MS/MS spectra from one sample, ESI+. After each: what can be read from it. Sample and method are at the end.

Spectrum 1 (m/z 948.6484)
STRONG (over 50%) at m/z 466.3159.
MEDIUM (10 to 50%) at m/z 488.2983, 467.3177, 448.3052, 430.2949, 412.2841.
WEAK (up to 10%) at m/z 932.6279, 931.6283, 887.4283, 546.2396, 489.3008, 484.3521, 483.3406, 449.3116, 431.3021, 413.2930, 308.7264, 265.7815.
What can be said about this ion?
Ion formula C52H90N3O12+; adduct and structure open. This ion alone may not settle the call. RT = 5.0 min.
Assigned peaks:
931.6283 = C52H87N2O12+
484.3521 = C29H46N3O3+
483.3406 = C26H47N2O6+
466.3159 = C26H44NO6+
449.3116 = C23H45O8+
448.3052 = C26H42NO5+
430.2949 = C26H40NO4+
413.2930 = C29H37N2+
412.2841 = C26H38NO3+

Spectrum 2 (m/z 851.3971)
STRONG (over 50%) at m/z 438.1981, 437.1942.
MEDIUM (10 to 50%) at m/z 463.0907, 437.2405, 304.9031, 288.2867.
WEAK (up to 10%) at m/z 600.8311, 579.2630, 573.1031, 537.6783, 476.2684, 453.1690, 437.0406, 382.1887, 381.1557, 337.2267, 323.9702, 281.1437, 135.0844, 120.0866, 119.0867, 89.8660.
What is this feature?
No annotation. RT = 6.0 min

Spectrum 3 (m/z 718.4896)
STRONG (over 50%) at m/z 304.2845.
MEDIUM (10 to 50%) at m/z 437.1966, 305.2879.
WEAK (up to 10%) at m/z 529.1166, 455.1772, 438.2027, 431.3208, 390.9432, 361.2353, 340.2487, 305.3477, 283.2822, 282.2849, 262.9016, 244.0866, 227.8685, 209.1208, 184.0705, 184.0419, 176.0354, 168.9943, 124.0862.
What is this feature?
No annotation. RT = 6.0 min

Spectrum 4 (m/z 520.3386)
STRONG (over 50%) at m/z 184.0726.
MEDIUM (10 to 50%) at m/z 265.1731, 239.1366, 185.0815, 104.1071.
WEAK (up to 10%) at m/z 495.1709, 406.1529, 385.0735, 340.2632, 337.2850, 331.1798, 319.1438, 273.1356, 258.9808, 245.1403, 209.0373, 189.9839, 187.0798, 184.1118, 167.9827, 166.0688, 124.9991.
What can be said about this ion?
Level 3: LPC 18:2 | C26H50NO7P | [M+H]+. The chain is known only by its carbons and double bonds. RT = 6.3 min.
Assigned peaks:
340.2632 = C23H34NO+
337.2850 = C18H42O3P+
185.0815 = C9H13O4+
184.1118 = C13H14N+
124.9991 = C2H6O4P+
104.1071 = C5H14NO+

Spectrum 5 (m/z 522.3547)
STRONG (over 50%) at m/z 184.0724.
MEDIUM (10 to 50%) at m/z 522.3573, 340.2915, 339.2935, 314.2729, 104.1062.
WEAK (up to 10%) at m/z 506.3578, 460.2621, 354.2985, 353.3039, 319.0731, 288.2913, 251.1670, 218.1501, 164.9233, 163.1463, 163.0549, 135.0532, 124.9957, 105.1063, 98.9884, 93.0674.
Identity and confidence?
Lipid: LPC 18:1 (C26H52NO7P, [M+H]+). RT = 6.7 min.
Assigned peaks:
522.3573 = C26H53NO7P+ (precursor)
354.2985 = C21H40NO3+
353.3039 = C22H41O3+
339.2935 = C24H37N+•
163.0549 = C13H7+
104.1062 = C5H14NO+

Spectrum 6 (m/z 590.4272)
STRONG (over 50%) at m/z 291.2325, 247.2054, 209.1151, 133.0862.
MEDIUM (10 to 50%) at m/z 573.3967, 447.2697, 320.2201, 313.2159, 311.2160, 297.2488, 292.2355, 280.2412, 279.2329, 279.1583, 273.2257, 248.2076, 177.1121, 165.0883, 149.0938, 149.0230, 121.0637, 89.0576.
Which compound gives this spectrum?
Ion formula C31H60NO9+; adduct and structure open. Likely class: Phenol ethers. RT = 7.5 min.
Assigned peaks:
573.3967 = C31H57O9+
320.2201 = C19H30NO3+
313.2159 = C21H29O2+
291.2325 = C19H31O2+
279.2329 = C18H31O2+
279.1583 = C16H23O4+
247.2054 = C17H27O+
149.0230 = C8H5O3+
121.0637 = C8H9O+

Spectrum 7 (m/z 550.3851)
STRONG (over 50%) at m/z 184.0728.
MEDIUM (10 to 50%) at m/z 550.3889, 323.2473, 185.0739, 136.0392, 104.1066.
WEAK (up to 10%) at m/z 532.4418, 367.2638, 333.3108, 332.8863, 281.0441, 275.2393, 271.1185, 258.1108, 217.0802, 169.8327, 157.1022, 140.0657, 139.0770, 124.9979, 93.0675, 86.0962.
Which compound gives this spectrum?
LPC 20:1, C28H56NO7P, [M+H]+; lysophosphatidylcholine by its class-specific fragments. The chain is known only by its carbons and double bonds. RT = 7.6 min.
Assigned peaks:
550.3889 = C28H57NO7P+ (precursor)
136.0392 = C7H6NO2+
104.1066 = C5H14NO+
86.0962 = C5H12N+

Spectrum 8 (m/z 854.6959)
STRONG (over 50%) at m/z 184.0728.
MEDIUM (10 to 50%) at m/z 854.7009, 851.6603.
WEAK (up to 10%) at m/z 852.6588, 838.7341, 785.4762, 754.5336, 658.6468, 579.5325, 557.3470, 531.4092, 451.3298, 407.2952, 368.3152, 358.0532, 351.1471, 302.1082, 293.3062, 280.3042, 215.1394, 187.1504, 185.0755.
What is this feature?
Lipid: PC O-42:3 (C50H96NO7P, [M+H]+). RT = 9.2 min.
Assigned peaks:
854.7009 = C50H97NO7P+ (precursor)
658.6468 = C44H84NO2+
579.5325 = C37H71O4+
407.2952 = C28H39O2+
368.3152 = C22H42NO3+

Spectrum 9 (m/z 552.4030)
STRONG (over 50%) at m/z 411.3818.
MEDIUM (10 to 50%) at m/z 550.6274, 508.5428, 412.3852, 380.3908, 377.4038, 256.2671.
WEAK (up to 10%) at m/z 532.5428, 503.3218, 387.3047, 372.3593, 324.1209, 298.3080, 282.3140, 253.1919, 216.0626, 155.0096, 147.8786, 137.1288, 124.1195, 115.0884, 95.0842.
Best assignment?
Ion formula C28H59NO7P+; adduct and structure open. Likely class: Glycerophospholipids. RT = 9.4 min.
Assigned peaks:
411.3818 = C26H51O3+
380.3908 = C25H50NO+
282.3140 = C19H40N+
253.1919 = C12H30O3P+
216.0626 = C5H15NO6P+
155.0096 = C3H8O5P+

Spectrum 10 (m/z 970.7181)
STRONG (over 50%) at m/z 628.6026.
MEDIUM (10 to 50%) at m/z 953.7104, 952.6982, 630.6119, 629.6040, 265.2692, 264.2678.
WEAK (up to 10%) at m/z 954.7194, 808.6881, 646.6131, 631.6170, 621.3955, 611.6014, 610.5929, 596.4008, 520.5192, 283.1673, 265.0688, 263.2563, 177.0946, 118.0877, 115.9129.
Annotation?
Ion C54H100NO13+, likely [M+H]+ of C54H99NO13; structure open. Likely class: Sphingolipids. RT = 9.5 min.
Assigned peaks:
953.7104 = C54H99NO12+•
808.6881 = C45H94NO10+
646.6131 = C42H80NO3+
628.6026 = C42H78NO2+
610.5929 = C42H76NO+
596.4008 = C29H58NO11+
283.1673 = C19H23O2+
265.0688 = C13H13O6+
264.2678 = C18H34N+

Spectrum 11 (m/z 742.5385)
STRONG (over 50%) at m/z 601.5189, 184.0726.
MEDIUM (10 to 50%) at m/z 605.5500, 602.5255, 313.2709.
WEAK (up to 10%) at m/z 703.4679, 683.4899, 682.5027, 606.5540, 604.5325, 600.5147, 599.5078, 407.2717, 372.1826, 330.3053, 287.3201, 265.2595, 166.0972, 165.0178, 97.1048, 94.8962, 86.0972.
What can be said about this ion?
Ion formula C41H77NO8P+; adduct and structure open. Likely class: Glycerophospholipids. RT = 9.7 min.
Assigned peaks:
605.5500 = C39H73O4+
602.5255 = C35H73NO4P+
601.5189 = C39H69O4+
600.5147 = C35H71NO4P+
372.1826 = C21H26NO5+
165.0178 = C8H5O4+
86.0972 = C5H12N+

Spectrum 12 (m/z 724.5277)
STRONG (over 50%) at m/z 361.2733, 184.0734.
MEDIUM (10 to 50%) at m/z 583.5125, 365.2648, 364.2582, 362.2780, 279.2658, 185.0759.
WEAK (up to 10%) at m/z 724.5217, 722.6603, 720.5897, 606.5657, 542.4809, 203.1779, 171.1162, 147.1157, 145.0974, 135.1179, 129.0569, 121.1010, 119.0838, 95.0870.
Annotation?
Ion formula C41H75NO7P+; adduct and structure open. Likely class: Glycerophospholipids. RT = 10.2 min.
Assigned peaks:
724.5217 = C41H75NO7P+ (precursor)
364.2582 = C22H36O4+•
361.2733 = C23H37O3+
203.1779 = C15H23+
171.1162 = C13H15+
147.1157 = C11H15+
121.1010 = C9H13+

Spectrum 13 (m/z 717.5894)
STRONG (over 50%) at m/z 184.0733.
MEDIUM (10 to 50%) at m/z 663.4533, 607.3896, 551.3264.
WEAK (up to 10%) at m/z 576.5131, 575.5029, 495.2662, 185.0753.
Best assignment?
[M+H]+ of SM 35:1;O2, C40H81N2O6P (rule-based lipid annotation). Only the total of carbons and double bonds is known. RT = 10.7 min.
Assigned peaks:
576.5131 = C33H71NO4P+

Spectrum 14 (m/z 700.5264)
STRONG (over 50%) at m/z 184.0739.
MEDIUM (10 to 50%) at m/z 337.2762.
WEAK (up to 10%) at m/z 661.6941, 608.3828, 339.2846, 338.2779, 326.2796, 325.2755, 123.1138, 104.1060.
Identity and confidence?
Best ion formula, uncertain: C39H75NO7P+. Likely class: Glycerophospholipids. RT = 10.7 min.
Assigned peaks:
337.2762 = C24H35N+•
104.1060 = C5H14NO+

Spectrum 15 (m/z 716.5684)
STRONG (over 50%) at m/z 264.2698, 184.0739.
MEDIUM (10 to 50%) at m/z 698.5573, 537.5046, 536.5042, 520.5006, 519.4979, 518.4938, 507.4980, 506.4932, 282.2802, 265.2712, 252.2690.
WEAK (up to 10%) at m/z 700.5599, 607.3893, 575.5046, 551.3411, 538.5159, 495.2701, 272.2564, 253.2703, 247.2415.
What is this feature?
Tentative: HexCer 34:1;O3 (C40H77NO9, [M+H]+). Sum composition; the individual chains are not resolved. RT = 10.8 min.
Assigned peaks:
698.5573 = C40H76NO8+
536.5042 = C34H66NO3+
506.4932 = C33H64NO2+
282.2802 = C18H36NO+
272.2564 = C16H34NO2+
264.2698 = C18H34N+
252.2690 = C17H34N+

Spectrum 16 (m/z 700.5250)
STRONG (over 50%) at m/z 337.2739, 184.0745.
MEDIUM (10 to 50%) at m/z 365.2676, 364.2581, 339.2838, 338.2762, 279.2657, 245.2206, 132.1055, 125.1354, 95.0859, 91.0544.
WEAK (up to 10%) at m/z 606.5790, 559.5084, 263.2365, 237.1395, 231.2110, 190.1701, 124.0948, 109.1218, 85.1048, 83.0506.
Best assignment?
Ion formula C39H75NO7P+; adduct and structure open. Likely class: Glycerophospholipids. RT = 11.4 min.
Assigned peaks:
559.5084 = C37H67O3+
365.2676 = C22H37O4+
364.2581 = C22H36O4+•
337.2739 = C21H37O3+
263.2365 = C18H31O+
231.2110 = C17H27+
95.0859 = C7H11+
91.0544 = C7H7+

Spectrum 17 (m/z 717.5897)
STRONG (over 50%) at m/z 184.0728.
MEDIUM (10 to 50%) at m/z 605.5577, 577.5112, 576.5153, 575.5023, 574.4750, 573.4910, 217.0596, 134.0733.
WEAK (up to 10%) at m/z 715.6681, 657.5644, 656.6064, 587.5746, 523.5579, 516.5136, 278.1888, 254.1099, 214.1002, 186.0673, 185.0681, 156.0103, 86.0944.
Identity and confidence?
Fragments are those of a sphingomyelin. Mass fits SM 35:1;O2, C40H81N2O6P, as [M+H]+. RT = 11.5 min.
Assigned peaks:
657.5644 = C38H78N2O4P+
605.5577 = C38H73N2O3+
523.5579 = C34H71N2O+
516.5136 = C35H66NO+
185.0681 = C4H14N2O4P+

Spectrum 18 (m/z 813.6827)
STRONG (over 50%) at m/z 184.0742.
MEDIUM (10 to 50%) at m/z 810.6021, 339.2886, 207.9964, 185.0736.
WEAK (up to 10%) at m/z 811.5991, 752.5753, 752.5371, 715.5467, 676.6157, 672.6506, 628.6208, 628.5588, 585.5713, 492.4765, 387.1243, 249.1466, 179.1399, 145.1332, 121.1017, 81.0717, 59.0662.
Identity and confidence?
SM 42:2;O2, C47H93N2O6P, [M+H]+; sphingomyelin by its class-specific fragments. RT = 11.7 min.
Assigned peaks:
492.4765 = C32H62NO2+
339.2886 = C21H39O3+
249.1466 = C15H21O3+
179.1399 = C7H19N2O3+
145.1332 = C7H17N2O+
121.1017 = C9H13+

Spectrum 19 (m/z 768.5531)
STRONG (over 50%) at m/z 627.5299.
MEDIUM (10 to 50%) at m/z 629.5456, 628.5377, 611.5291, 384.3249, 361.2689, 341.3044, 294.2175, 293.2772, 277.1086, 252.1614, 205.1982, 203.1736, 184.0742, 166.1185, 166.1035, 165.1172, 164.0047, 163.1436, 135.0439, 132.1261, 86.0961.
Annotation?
Ion formula C43H79NO8P+; adduct and structure open. Likely class: Glycerophospholipids. RT = 11.9 min.
Assigned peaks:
627.5299 = C41H71O4+
384.3249 = C26H42NO+
341.3044 = C21H41O3+
294.2175 = C14H33NO3P+
135.0439 = C8H7O2+
86.0961 = C5H12N+

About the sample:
Source given for the study: Pseudomonas aeruginosa group
Mass spectrometer: maXis
Sample: setting: pH 8.5; health: cystic fibrosis; material: sputum culture in artificial CF medium
Study: WinCF pH Experiments
Accession: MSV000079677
